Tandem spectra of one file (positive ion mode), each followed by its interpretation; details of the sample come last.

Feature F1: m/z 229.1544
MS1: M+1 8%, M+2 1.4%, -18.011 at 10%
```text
(51.9572, 25)
(70.0650, 1000) C4H8N+
(84.0807, 44) C5H10N+
(98.9270, 27)
(130.8475, 34)
(149.9925, 33)
(188.8343, 25)
```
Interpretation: The ion is C11H21N2O3+. Eluted at 9.4 min. CE 50.

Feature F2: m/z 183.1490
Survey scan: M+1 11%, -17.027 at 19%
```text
(72.0807, 749) C4H10N+
(84.0446, 591) C4H6NO+ (C6H13N lost)
(112.1195, 469)
(183.1486, 1000) C10H19N2O+ (precursor)
```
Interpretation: The ion is C10H19N2O+. Eluted at 9.4 min. CE 50.

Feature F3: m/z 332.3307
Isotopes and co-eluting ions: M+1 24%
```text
(58.0650, 383) C3H8N+
(91.0541, 1000) C7H7+
(240.2686, 235) C16H34N+ (C7H8 lost)
(332.3308, 469) C23H42N+ (precursor)
```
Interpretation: The ion is C23H42N+. Likely class: Benzene and substituted derivatives. Eluted at 9.4 min. CE 50.

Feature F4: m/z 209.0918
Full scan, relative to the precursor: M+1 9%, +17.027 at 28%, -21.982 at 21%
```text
(70.0650, 1000) C4H8N+
(84.0444, 623) C4H6NO+
(158.9758, 198)
(181.0968, 345) C9H13N2O2+ (CO lost)
```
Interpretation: The ion is C10H13N2O3+. Eluted at 9.4 min. CE 50.
Structure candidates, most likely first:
  1,7-diazatricyclo[7.3.0.03,7]dodecane-2,6,8-trione, O=C1C2CCC(=O)N2C(=O)C2CCCN12 as [M+H]+: 0.21
  Cyclo(Pro-Glu), O=C(O)CCC1NC(=O)C2CCCN2C1=O as [M+H-H2O]+: 0.10
  PyroGlu-Pro, O=C1CCC(C(=O)N2CCCC2C(=O)O)N1 as [M+H-H2O]+: 0.06
  other: 0.63

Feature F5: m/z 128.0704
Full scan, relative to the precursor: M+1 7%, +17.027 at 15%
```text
(55.0542, 301) C4H7+ (C2H3NO2 lost)
(70.0652, 350) C4H8N+ (C2H2O2 lost)
(82.0651, 1000) C5H8N+ (CH2O2 lost)
(86.0598, 468) C4H8NO+ (C2H2O lost)
(100.0759, 537) C5H10NO+ (CO lost)
(128.0705, 488) C6H10NO2+ (precursor)
```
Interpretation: Likely formula C6H9NO2 ([M+H]+, ion C6H10NO2+). Eluted at 9.4 min. CE 50.

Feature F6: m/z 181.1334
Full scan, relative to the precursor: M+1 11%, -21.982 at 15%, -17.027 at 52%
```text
(70.0651, 910) C4H8N+
(84.0446, 427) C4H6NO+ (C6H11N lost)
(108.8495, 429)
(119.8335, 412)
(141.9258, 458)
(153.1387, 1000) C9H17N2+ (CO lost)
(181.1358, 407)
```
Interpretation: The ion is C10H17N2O+. Eluted at 9.4 min. CE 50.

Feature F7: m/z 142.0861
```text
(70.0651, 1000) C4H8N+ (C3H4O2 lost)
(82.0928, 385)
(96.0811, 606) C6H10N+ (CH2O2 lost)
(118.9674, 608)
(142.0865, 723) C7H12NO2+ (precursor)
```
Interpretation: The ion is C7H12NO2+. Eluted at 9.4 min. CE 50.

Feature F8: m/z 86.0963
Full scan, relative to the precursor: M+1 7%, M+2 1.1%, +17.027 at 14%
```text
(41.0386, 59) C3H5+ (C2H7N lost)
(43.0541, 59) C3H7+ (C2H5N lost)
(44.0494, 277) C2H6N+ (C3H6 lost)
(48.9778, 25)
(58.0651, 42) C3H8N+ (C2H4 lost)
(69.0698, 123) C5H9+ (NH3 lost)
(84.0043, 27)
(86.0963, 1000) C5H12N+ (precursor)
```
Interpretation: The ion is C5H12N+. Eluted at 9.4 min. CE 50.

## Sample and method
Mass spectrometer: Thermo Orbitrap Exploris 240
Run type: blank
This injection: material: Bacterial cells
Title: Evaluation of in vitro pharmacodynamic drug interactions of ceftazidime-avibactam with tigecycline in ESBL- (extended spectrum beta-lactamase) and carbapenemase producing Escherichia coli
